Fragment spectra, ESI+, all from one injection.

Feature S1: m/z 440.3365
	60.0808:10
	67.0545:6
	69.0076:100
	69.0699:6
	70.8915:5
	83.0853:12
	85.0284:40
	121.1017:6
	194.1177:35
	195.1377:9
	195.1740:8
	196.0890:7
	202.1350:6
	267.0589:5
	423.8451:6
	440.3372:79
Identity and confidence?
[M+H]+ of CAR 18:2;O, C25H45NO5 (rule-based lipid annotation). The places of the oxygens and of any double bond are not determined.
Peaks: 440.3372 C25H46NO5+ (precursor); 195.1740 C13H23O+; 195.1377 C12H19O2+; 194.1177 C11H16NO2+; 121.1017 C9H13+; 85.0284 C4H5O2+; 83.0853 C6H11+; 69.0699 C5H9+; 67.0545 C5H7+; 60.0808 C3H10N+

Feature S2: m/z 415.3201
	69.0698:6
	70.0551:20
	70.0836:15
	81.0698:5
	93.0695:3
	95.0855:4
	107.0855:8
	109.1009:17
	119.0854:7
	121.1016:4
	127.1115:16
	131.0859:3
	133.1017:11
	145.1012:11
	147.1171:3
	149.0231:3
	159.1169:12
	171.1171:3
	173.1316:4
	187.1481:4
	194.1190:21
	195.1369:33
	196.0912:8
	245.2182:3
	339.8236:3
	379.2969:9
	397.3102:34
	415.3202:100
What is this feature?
Ion formula C27H43O3+; adduct and structure open. Confidence 0.98.
Peaks: 415.3202 C27H43O3+ (precursor); 397.3102 C27H41O2+ (H2O lost); 187.1481 C14H19+; 173.1316 C13H17+; 171.1171 C13H15+; 159.1169 C12H15+; 149.0231 C8H5O3+; 147.1171 C11H15+; 145.1012 C11H13+; 133.1017 C10H13+; 131.0859 C10H11+; 127.1115 C8H15O+; 121.1016 C9H13+; 119.0854 C9H11+; 109.1009 C8H13+; 107.0855 C8H11+; 95.0855 C7H11+; 93.0695 C7H9+; 81.0698 C6H9+; 69.0698 C5H9+
Structure candidates for C27H42O3 [M+H]+, most likely first: CC1CCC(C(C)C2C(=O)CC3C4CCC5CC(=O)CCC5(C)C4CCC32C)OC1 7%; CC(CO)CCC(=O)C(C)C1=CCC2C3CC=C4CC(O)CCC4(C)C3CCC12C 3%; CC(CCC(=O)C(C)(C)O)C1CCC2C3=CC=C4CC(O)CCC4(C)C3CCC21C 3%; other 87%

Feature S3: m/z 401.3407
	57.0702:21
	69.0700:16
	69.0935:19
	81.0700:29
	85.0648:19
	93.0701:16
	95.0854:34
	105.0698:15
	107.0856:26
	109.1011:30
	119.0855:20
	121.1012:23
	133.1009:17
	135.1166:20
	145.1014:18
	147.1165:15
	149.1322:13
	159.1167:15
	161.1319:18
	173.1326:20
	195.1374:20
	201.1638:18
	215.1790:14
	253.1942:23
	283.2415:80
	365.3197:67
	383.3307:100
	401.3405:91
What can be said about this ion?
Ion formula C27H45O2+; adduct and structure open. Likely class: Steroids and steroid derivatives. Confidence 0.99.
Peaks: 401.3405 C27H45O2+ (precursor); 383.3307 C27H43O+ (H2O lost); 365.3197 C27H41+ (2 H2O lost); 283.2415 C21H31+; 215.1790 C16H23+; 201.1638 C15H21+; 195.1374 C12H19O2+; 173.1326 C13H17+; 161.1319 C12H17+; 159.1167 C12H15+; 149.1322 C11H17+; 147.1165 C11H15+; 145.1014 C11H13+; 135.1166 C10H15+; 133.1009 C10H13+; 121.1012 C9H13+; 119.0855 C9H11+; 109.1011 C8H13+; 107.0856 C8H11+; 105.0698 C8H9+; 95.0854 C7H11+; 93.0701 C7H9+; 85.0648 C5H9O+; 81.0700 C6H9+; 69.0700 C5H9+; 57.0702 C4H9+
Structure candidates, most likely first: CC(C)CC(=O)CC(C)C1CCC2C3=C(CCC21C)C1(C)CCC(O)CC1CC3 as [M+H]+ (in silico) 11%; CC(C)CC(=O)CC(C)C1CCC2C3CCC4C(O)C(O)CCC4(C)C3CCC12C as [M+H-H2O]+ 7%; other 82%

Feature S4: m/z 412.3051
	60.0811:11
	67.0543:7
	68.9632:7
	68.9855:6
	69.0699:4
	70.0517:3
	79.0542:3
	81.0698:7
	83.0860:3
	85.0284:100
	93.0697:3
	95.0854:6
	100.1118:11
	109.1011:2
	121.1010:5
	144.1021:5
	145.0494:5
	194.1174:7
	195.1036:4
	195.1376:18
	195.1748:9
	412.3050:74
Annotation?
acylcarnitine; CAR 16:2;O; C23H41NO5; [M+H]+.
Peaks: 412.3050 C23H42NO5+ (precursor); 195.1748 C13H23O+; 195.1376 C12H19O2+; 194.1174 C11H16NO2+; 145.0494 C6H9O4+; 144.1021 C7H14NO2+; 121.1010 C9H13+; 100.1118 C6H14N+; 95.0854 C7H11+; 85.0284 C4H5O2+; 81.0698 C6H9+; 69.0699 C5H9+; 67.0543 C5H7+; 60.0811 C3H10N+

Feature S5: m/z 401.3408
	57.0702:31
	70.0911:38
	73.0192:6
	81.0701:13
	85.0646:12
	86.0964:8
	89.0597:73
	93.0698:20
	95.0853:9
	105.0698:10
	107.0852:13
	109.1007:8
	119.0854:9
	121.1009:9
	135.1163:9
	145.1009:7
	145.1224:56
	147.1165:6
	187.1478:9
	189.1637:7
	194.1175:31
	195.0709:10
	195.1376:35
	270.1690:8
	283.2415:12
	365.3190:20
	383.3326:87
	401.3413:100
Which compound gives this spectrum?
Ion formula C27H45O2+; adduct and structure open. Likely class: Steroids and steroid derivatives. Confidence 0.99.
Peaks: 401.3413 C27H45O2+ (precursor); 383.3326 C27H43O+ (H2O lost); 365.3190 C27H41+ (2 H2O lost); 283.2415 C21H31+; 195.1376 C12H19O2+; 189.1637 C14H21+; 187.1478 C14H19+; 147.1165 C11H15+; 145.1224 C8H17O2+; 145.1009 C11H13+; 135.1163 C10H15+; 121.1009 C9H13+; 119.0854 C9H11+; 109.1007 C8H13+; 107.0852 C8H11+; 105.0698 C8H9+; 95.0853 C7H11+; 93.0698 C7H9+; 85.0646 C5H9O+; 81.0701 C6H9+; 57.0702 C4H9+

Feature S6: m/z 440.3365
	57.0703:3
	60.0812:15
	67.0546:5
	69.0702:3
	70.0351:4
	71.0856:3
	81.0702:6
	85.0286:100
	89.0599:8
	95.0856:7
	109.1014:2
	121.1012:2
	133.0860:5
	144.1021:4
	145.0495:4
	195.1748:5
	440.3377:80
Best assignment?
Fragments are those of a acylcarnitine. Mass fits CAR 18:2;O, C25H45NO5, as [M+H]+. Only the carbons, unsaturation and extra oxygens of the chain are known.
Peaks: 440.3377 C25H46NO5+ (precursor); 195.1748 C13H23O+; 145.0495 C6H9O4+; 144.1021 C7H14NO2+; 95.0856 C7H11+; 85.0286 C4H5O2+; 81.0702 C6H9+; 67.0546 C5H7+; 60.0812 C3H10N+

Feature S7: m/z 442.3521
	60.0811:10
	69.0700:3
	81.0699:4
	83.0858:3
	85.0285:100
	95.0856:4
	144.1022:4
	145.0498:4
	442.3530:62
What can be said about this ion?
CAR 18:1;O, C25H47NO5, [M+H]+; acylcarnitine by its class-specific fragments. Only the carbons, unsaturation and extra oxygens of the chain are known.
Peaks: 442.3530 C25H48NO5+ (precursor); 145.0498 C6H9O4+; 144.1022 C7H14NO2+; 85.0285 C4H5O2+; 60.0811 C3H10N+

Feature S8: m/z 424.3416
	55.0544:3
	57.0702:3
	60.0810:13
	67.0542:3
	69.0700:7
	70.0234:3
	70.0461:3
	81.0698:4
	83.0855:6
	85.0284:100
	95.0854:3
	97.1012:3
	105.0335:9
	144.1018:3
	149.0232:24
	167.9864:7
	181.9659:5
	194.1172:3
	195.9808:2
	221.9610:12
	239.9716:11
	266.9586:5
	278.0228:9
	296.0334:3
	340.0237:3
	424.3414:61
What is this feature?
Ion formula C25H46NO4+; adduct and structure open. Likely class: Fatty Acyls. Confidence 1.00.
Peaks: 424.3414 C25H46NO4+ (precursor); 149.0232 C8H5O3+; 105.0335 C7H5O+; 85.0284 C4H5O2+; 83.0855 C6H11+; 81.0698 C6H9+; 69.0700 C5H9+; 60.0810 C3H10N+

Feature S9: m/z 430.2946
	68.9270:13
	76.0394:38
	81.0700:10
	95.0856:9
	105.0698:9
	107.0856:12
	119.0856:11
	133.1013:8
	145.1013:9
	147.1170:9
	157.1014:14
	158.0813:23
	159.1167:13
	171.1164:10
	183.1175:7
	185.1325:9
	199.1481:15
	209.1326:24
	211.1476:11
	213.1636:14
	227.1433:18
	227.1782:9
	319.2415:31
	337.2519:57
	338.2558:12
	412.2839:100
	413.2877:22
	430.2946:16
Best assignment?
glycocholic acid, C26H43NO6, [M+H-2H2O]+, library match (level 2). SMILES CC(CCC(=O)NCC(=O)O)C1CCC2C3C(O)CC4CC(O)CCC4(C)C3CC(O)C12C. Belongs to Lipids and lipid-like molecules / Steroids and steroid derivatives.
Peaks: 430.2946 C26H40NO4+ (precursor); 412.2839 C26H38NO3+ (H2O lost); 337.2519 C24H33O+ (C2H7NO3 lost); 319.2415 C24H31+; 227.1433 C16H19O+; 213.1636 C16H21+; 211.1476 C16H19+; 209.1326 C16H17+; 199.1481 C15H19+; 185.1325 C14H17+; 183.1175 C14H15+; 171.1164 C13H15+; 159.1167 C12H15+; 158.0813 C7H12NO3+ (piece *C(C)CCC(=O)NCC(=O)O); 157.1014 C12H13+; 147.1170 C11H15+; 145.1013 C11H13+; 133.1013 C10H13+; 119.0856 C9H11+; 107.0856 C8H11+; 105.0698 C8H9+; 95.0856 C7H11+; 81.0700 C6H9+; 76.0394 C2H6NO2+

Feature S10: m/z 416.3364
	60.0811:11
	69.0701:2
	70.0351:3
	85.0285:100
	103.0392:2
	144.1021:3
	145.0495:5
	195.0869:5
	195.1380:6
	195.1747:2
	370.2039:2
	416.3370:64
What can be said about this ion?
Fragments are those of a acylcarnitine. Mass fits CAR 16:0;O, C23H45NO5, as [M+H]+. The places of the oxygens and of any double bond are not determined.
Peaks: 416.3370 C23H46NO5+ (precursor); 195.1380 C12H19O2+; 145.0495 C6H9O4+; 85.0285 C4H5O2+; 60.0811 C3H10N+

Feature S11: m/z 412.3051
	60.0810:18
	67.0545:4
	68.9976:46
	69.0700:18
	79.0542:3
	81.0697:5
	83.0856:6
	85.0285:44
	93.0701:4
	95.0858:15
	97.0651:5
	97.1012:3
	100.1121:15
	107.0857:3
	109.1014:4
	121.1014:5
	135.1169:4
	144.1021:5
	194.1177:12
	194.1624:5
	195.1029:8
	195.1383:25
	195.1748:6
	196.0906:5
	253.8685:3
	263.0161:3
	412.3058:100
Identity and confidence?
acylcarnitine; CAR 16:2;O; C23H41NO5; [M+H]+. The places of the oxygens and of any double bond are not determined.
Peaks: 412.3058 C23H42NO5+ (precursor); 195.1748 C13H23O+; 195.1383 C12H19O2+; 194.1177 C11H16NO2+; 144.1021 C7H14NO2+; 135.1169 C10H15+; 121.1014 C9H13+; 109.1014 C8H13+; 107.0857 C8H11+; 100.1121 C6H14N+; 97.1012 C7H13+; 97.0651 C6H9O+; 95.0858 C7H11+; 93.0701 C7H9+; 85.0285 C4H5O2+; 83.0856 C6H11+; 81.0697 C6H9+; 79.0542 C6H7+; 69.0700 C5H9+; 68.9976 C3HO2+; 67.0545 C5H7+; 60.0810 C3H10N+

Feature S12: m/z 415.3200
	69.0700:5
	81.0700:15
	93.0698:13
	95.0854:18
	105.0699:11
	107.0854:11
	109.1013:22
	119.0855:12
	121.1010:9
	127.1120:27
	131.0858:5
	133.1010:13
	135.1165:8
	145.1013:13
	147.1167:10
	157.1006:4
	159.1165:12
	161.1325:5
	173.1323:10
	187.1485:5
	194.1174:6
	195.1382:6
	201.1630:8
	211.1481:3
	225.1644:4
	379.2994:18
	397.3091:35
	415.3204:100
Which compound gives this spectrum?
Level 3: related to the [M+H-H2O]+ ion of 24-oxocholesterol (LMST01010133), CC(C)C(=O)CCC(C)C1CCC2C3CC=C4CC(O)CCC4(C)C3CCC12C, with +O2 (+31.9898 Da). Ion formula C27H43O3+. Likely change: two more oxygens. The scaffold is a hypothesis.
Peaks: 415.3204 C27H43O3+ (precursor); 397.3091 C27H41O2+ (H2O lost); 201.1630 C15H21+; 195.1382 C12H19O2+; 187.1485 C14H19+; 173.1323 C13H17+; 161.1325 C12H17+; 159.1165 C12H15+; 157.1006 C12H13+; 147.1167 C11H15+; 145.1013 C11H13+; 135.1165 C10H15+; 133.1010 C10H13+; 131.0858 C10H11+; 127.1120 C8H15O+; 121.1010 C9H13+; 119.0855 C9H11+; 109.1013 C8H13+; 107.0854 C8H11+; 105.0699 C8H9+; 95.0854 C7H11+; 93.0698 C7H9+; 81.0700 C6H9+; 69.0700 C5H9+

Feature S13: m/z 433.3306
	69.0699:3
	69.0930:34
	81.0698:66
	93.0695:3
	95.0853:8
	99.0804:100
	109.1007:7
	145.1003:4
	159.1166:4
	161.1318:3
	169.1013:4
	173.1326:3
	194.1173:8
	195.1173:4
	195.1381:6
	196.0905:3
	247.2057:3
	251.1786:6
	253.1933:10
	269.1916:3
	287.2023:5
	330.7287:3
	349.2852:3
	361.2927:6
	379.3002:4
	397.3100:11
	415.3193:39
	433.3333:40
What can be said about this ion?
Ion formula C27H45O4+; adduct and structure open. Likely class: Steroids and steroid derivatives. Confidence 1.00.
Peaks: 433.3333 C27H45O4+ (precursor); 415.3193 C27H43O3+ (H2O lost); 397.3100 C27H41O2+ (2 H2O lost); 195.1381 C12H19O2+; 169.1013 C13H13+; 145.1003 C11H13+; 109.1007 C8H13+; 99.0804 C6H11O+; 95.0853 C7H11+; 81.0698 C6H9+

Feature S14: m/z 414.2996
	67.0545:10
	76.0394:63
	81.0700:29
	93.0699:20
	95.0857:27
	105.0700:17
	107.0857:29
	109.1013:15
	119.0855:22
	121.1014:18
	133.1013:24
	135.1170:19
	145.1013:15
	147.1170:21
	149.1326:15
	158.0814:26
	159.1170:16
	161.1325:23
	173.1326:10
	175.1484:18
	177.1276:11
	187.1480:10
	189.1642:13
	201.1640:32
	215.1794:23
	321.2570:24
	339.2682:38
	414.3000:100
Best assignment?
[M+H-2H2O]+, C26H43NO5, CC(CCC(=O)NCC(=O)O)C1CCC2C3C(O)CC4CC(O)CCC4(C)C3CCC12C, Glycoursodeoxycholic acid [level 2] Regioisomers cannot be ruled out by MS2. Class: Steroids and steroid derivatives.
Peaks: 414.3000 C26H40NO3+ (precursor); 339.2682 C24H35O+ (C2H5NO2 lost); 321.2570 C24H33+ (C2H7NO3 lost); 215.1794 C16H23+; 201.1640 C15H21+; 189.1642 C14H21+; 187.1480 C14H19+; 177.1276 C12H17O+; 175.1484 C13H19+; 173.1326 C13H17+; 161.1325 C12H17+; 159.1170 C12H15+; 158.0814 C7H12NO3+ (piece *C(C)CCC(=O)NCC(=O)O); 149.1326 C11H17+; 147.1170 C11H15+; 145.1013 C11H13+; 135.1170 C10H15+; 133.1013 C10H13+; 121.1014 C9H13+; 119.0855 C9H11+; 109.1013 C8H13+; 107.0857 C8H11+; 105.0700 C8H9+; 95.0857 C7H11+; 93.0699 C7H9+; 81.0700 C6H9+; 76.0394 C2H6NO2+; 67.0545 C5H7+

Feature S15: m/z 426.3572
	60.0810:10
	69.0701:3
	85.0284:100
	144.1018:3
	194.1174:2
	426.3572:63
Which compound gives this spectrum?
Ion formula C25H48NO4+; adduct and structure open. Likely class: Fatty Acyls. Confidence 1.00.
Peaks: 426.3572 C25H48NO4+ (precursor); 85.0284 C4H5O2+; 60.0810 C3H10N+

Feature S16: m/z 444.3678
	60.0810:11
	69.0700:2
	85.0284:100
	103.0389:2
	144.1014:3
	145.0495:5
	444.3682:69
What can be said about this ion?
Level 3: CAR 18:0;O | C25H49NO5 | [M+H]+. Only the carbons, unsaturation and extra oxygens of the chain are known.
Peaks: 444.3682 C25H50NO5+ (precursor); 145.0495 C6H9O4+; 85.0284 C4H5O2+; 60.0810 C3H10N+

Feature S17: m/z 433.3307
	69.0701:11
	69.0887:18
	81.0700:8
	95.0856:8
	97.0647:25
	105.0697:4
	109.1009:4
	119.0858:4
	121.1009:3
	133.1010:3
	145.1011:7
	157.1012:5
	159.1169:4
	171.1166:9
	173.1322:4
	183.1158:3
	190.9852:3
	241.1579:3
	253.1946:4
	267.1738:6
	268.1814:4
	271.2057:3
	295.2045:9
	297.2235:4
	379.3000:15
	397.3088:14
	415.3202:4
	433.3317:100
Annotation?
Ion formula C27H45O4+; adduct and structure open. Likely class: Steroids and steroid derivatives. Confidence 0.99.
Peaks: 433.3317 C27H45O4+ (precursor); 415.3202 C27H43O3+ (H2O lost); 397.3088 C27H41O2+ (2 H2O lost); 379.3000 C27H39O+ (3 H2O lost); 271.2057 C19H27O+; 183.1158 C14H15+; 173.1322 C13H17+; 171.1166 C13H15+; 159.1169 C12H15+; 157.1012 C12H13+; 145.1011 C11H13+; 133.1010 C10H13+; 121.1009 C9H13+; 119.0858 C9H11+; 109.1009 C8H13+; 105.0697 C8H9+; 97.0647 C6H9O+; 95.0856 C7H11+; 81.0700 C6H9+; 69.0701 C5H9+

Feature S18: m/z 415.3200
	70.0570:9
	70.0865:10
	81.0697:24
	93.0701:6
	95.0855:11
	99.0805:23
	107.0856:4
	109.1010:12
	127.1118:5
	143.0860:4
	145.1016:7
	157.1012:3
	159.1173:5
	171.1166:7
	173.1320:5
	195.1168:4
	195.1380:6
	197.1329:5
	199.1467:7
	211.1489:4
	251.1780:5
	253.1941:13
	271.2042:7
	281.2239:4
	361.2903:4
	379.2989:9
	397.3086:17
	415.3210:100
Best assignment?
Precursor ion composition C27H43O3+; no structure assigned.
Peaks: 415.3210 C27H43O3+ (precursor); 397.3086 C27H41O2+ (H2O lost); 379.2989 C27H39O+ (2 H2O lost); 361.2903 C27H37+ (3 H2O lost); 253.1941 C19H25+; 211.1489 C16H19+; 197.1329 C15H17+; 195.1380 C12H19O2+; 195.1168 C15H15+; 173.1320 C13H17+; 171.1166 C13H15+; 159.1173 C12H15+; 157.1012 C12H13+; 145.1016 C11H13+; 143.0860 C11H11+; 127.1118 C8H15O+; 109.1010 C8H13+; 107.0856 C8H11+; 99.0805 C6H11O+; 95.0855 C7H11+; 93.0701 C7H9+; 81.0697 C6H9+

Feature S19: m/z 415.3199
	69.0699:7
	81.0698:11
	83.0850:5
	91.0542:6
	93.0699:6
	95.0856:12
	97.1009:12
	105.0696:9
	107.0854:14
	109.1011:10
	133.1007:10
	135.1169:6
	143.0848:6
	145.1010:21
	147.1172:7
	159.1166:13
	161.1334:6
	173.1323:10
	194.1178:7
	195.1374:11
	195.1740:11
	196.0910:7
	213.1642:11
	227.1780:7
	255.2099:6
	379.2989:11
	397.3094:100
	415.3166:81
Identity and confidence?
Level 3: related to the [M+H-2H2O]+ ion of Muricholic acid, CC(CCC(=O)O)C1CCC2C3C(O)C(O)C4CC(O)CCC4(C)C3CCC12C, with +C3H6 (+42.0470 Da). That gives C27H43O3+. The link is tentative.
Peaks: 415.3166 C27H43O3+ (precursor); 397.3094 C27H41O2+ (H2O lost); 379.2989 C27H39O+ (2 H2O lost); 255.2099 C19H27+; 213.1642 C16H21+; 195.1374 C12H19O2+; 173.1323 C13H17+; 161.1334 C12H17+; 159.1166 C12H15+; 147.1172 C11H15+; 145.1010 C11H13+; 135.1169 C10H15+; 133.1007 C10H13+; 109.1011 C8H13+; 107.0854 C8H11+; 105.0696 C8H9+; 97.1009 C7H13+; 95.0856 C7H11+; 93.0699 C7H9+; 83.0850 C6H11+; 81.0698 C6H9+

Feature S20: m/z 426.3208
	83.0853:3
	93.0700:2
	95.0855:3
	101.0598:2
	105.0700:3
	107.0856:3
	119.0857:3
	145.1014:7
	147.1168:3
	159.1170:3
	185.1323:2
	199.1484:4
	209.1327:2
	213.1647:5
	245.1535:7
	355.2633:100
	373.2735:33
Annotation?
cholic acid, C24H40O5, [M+NH4]+, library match (level 2). SMILES CC(CCC(=O)O)C1CCC2C3C(O)CC4CC(O)CCC4(C)C3CC(O)C12C Isomers are not excluded. Class: Steroids and steroid derivatives.
Peaks: 373.2735 C24H37O3+ (2 H2O + NH3 lost); 355.2633 C24H35O2+ (H9NO3 lost); 213.1647 C16H21+; 209.1327 C16H17+; 199.1484 C15H19+; 185.1323 C14H17+; 159.1170 C12H15+; 147.1168 C11H15+; 145.1014 C11H13+; 119.0857 C9H11+; 107.0856 C8H11+; 105.0700 C8H9+; 101.0598 C5H9O2+ (piece *C(C)CCC(=O)O); 95.0855 C7H11+; 93.0700 C7H9+; 83.0853 C6H11+

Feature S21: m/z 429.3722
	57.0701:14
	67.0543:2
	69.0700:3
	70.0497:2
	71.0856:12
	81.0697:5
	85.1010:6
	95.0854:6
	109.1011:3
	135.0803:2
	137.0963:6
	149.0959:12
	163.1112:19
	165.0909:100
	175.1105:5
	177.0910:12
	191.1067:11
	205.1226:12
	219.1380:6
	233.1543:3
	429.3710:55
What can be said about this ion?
Ion formula C29H49O2+; adduct and structure open. Likely class: Prenol lipids. Confidence 0.99.
Peaks: 429.3710 C29H49O2+ (precursor); 219.1380 C14H19O2+; 205.1226 C13H17O2+; 191.1067 C12H15O2+; 177.0910 C11H13O2+; 165.0909 C10H13O2+; 163.1112 C11H15O+; 149.0959 C10H13O+; 137.0963 C9H13O+; 95.0854 C7H11+; 85.1010 C6H13+; 81.0697 C6H9+; 71.0856 C5H11+; 57.0701 C4H9+
Structure candidates, most likely first: Cc1c(C)c2c(c(C)c1O)C=CC(C)(CCCC(C)CCCC(C)CCCC(C)C)O2 as [M+H]+ 12%; Tocopherylquinone, CC1=C(C)C(=O)C(CCC(C)(O)CCCC(C)CCCC(C)CCCC(C)C)=C(C)C1=O as [M+H-H2O]+ 9%; Cc1c(C)c2c(c(C)c1O)CCC(C)(CCCC(C)CCCC(C)CCCC(C)(C)O)O2 as [M+H-H2O]+ 4%; 13-hydroxy-alpha-tocopherol, Cc1c(C)c2c(c(C)c1O)CCC(C)(CCCC(C)CCCC(C)CCCC(C)CO)O2 as [M+H-H2O]+ 3%; other 72%

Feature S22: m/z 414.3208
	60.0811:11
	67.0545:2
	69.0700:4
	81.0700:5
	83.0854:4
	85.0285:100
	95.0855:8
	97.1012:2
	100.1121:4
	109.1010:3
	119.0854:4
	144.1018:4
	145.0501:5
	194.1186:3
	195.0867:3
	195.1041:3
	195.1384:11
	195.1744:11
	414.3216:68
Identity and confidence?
acylcarnitine; CAR 16:1;O; C23H43NO5; [M+H]+. Only the carbons, unsaturation and extra oxygens of the chain are known.
Peaks: 414.3216 C23H44NO5+ (precursor); 195.1744 C13H23O+; 195.1384 C12H19O2+; 145.0501 C6H9O4+; 95.0855 C7H11+; 85.0285 C4H5O2+; 81.0700 C6H9+; 69.0700 C5H9+; 60.0811 C3H10N+
